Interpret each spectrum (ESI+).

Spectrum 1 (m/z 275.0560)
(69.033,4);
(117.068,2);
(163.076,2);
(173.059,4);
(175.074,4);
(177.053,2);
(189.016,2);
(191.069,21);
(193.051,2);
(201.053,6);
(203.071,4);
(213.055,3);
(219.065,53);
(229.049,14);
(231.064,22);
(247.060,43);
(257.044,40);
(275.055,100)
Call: Ion C14H11O6+, likely [M+H]+ of C14H10O6; structure open. (p = 0.71). Eluted at 3.6 min.
Structure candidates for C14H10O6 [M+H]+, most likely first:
- 3,4,8,9-tetrahydroxy-1-methylbenzo[c]chromen-6-one, Cc1cc(O)c(O)c2oc(=O)c3cc(O)c(O)cc3c12 0.06
- 3,4,9,10-tetrahydroxy-8-methylbenzo[c]chromen-6-one, Cc1cc2c(=O)oc3c(O)c(O)ccc3c2c(O)c1O 0.04
- 1,2,3-trihydroxy-6-methoxyxanthen-9-one, COc1ccc2c(=O)c3c(O)c(O)c(O)cc3oc2c1 0.04
- something else 0.86
Peak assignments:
- 69.033 = C4H5O+
- 173.059 = C11H9O2+
- 175.074 = C11H11O2+ loss of C3O4
- 177.053 = C10H9O3+ loss of C4H2O3
- 191.069 = C11H11O3+ loss of C3O3
- 203.071 = C12H11O3+ loss of C2O3
- 213.055 = C13H9O3+ loss of CH2O3
- 219.065 = C12H11O4+ loss of C2O2
- 229.049 = C13H9O4+ loss of CH2O2
- 231.064 = C13H11O4+ loss of CO2
- 247.060 = C13H11O5+ loss of CO
- 257.044 = C14H9O5+ loss of H2O
- 275.055 = precursor

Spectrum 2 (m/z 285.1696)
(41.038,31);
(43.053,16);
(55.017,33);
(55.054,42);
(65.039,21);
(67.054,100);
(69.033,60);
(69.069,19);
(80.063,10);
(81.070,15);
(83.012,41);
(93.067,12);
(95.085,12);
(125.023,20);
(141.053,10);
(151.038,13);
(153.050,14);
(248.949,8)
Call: Ion C15H25O5+, likely [M+H]+ of C15H24O5; structure open. (p = 0.74). Eluted at 3.7 min.
Structure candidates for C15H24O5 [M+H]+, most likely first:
- 6-(2,9-dihydroxynonyl)-4-hydroxy-3-methyl-2H-pyran-2-one, Cc1c(O)cc(CC(O)CCCCCCCO)oc1=O 0.13
- something else 0.87
Peak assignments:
- 41.038 = C3H5+
- 43.053 = C3H7+
- 55.017 = C3H3O+
- 55.054 = C4H7+
- 65.039 = C5H5+
- 67.054 = C5H7+
- 69.033 = C4H5O+
- 69.069 = C5H9+
- 81.070 = C6H9+
- 83.012 = C4H3O2+
- 95.085 = C7H11+
- 125.023 = C6H5O3+
- 151.038 = C8H7O3+

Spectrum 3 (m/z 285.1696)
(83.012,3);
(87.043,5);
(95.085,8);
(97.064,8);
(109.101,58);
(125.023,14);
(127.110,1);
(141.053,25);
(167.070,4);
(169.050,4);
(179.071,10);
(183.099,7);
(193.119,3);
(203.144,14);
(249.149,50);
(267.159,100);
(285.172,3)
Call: Ion C15H25O5+, likely [M+H]+ of C15H24O5; structure open. (p = 0.97). Eluted at 3.7 min.
Structure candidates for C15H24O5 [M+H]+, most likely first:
- 6-(2,9-dihydroxynonyl)-4-hydroxy-3-methyl-2H-pyran-2-one, Cc1c(O)cc(CC(O)CCCCCCCO)oc1=O 0.23
- something else 0.77
Peak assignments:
- 87.043 = C4H7O2+
- 95.085 = C7H11+
- 97.064 = C6H9O+
- 109.101 = C8H13+
- 125.023 = C6H5O3+
- 203.144 = C14H19O+ loss of CH6O4
- 249.149 = C15H21O3+ loss of 2 H2O
- 267.159 = C15H23O4+ loss of H2O
- 285.172 = precursor

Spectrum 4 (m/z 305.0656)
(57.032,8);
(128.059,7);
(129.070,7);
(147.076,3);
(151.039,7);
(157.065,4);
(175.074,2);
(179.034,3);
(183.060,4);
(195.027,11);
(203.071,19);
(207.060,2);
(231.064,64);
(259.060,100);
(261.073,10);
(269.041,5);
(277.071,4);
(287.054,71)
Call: Ion C15H13O7+, likely [M+H]+ of C15H12O7; structure open. (p = 0.74). Eluted at 3.9 min.
Structure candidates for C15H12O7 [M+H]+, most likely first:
- Taxifolin, O=C1c2c(O)cc(O)cc2OC(c2ccc(O)c(O)c2)C1O 0.12
- something else 0.88
Peak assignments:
- 57.032 = C3H5O+
- 129.070 = C10H9+
- 151.039 = C8H7O3+
- 203.071 = C12H11O3+
- 231.064 = C13H11O4+ loss of C2H2O3
- 259.060 = C14H11O5+ loss of CH2O2
- 287.054 = C15H11O6+ loss of H2O

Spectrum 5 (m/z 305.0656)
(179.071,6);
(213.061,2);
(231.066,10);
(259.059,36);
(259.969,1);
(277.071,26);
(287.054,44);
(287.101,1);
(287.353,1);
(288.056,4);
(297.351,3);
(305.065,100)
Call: Ion C15H13O7+, likely [M+H]+ of C15H12O7; structure open. (p = 0.78). Eluted at 3.9 min.
Peak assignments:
- 231.066 = C13H11O4+ loss of C2H2O3
- 259.059 = C14H11O5+ loss of CH2O2
- 277.071 = C14H13O6+ loss of CO
- 287.054 = C15H11O6+ loss of H2O
- 305.065 = precursor

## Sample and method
Species: Penicillium atrosanguineum
Mass spectrometer: 6545 Q-TOF LC/MS
Preparation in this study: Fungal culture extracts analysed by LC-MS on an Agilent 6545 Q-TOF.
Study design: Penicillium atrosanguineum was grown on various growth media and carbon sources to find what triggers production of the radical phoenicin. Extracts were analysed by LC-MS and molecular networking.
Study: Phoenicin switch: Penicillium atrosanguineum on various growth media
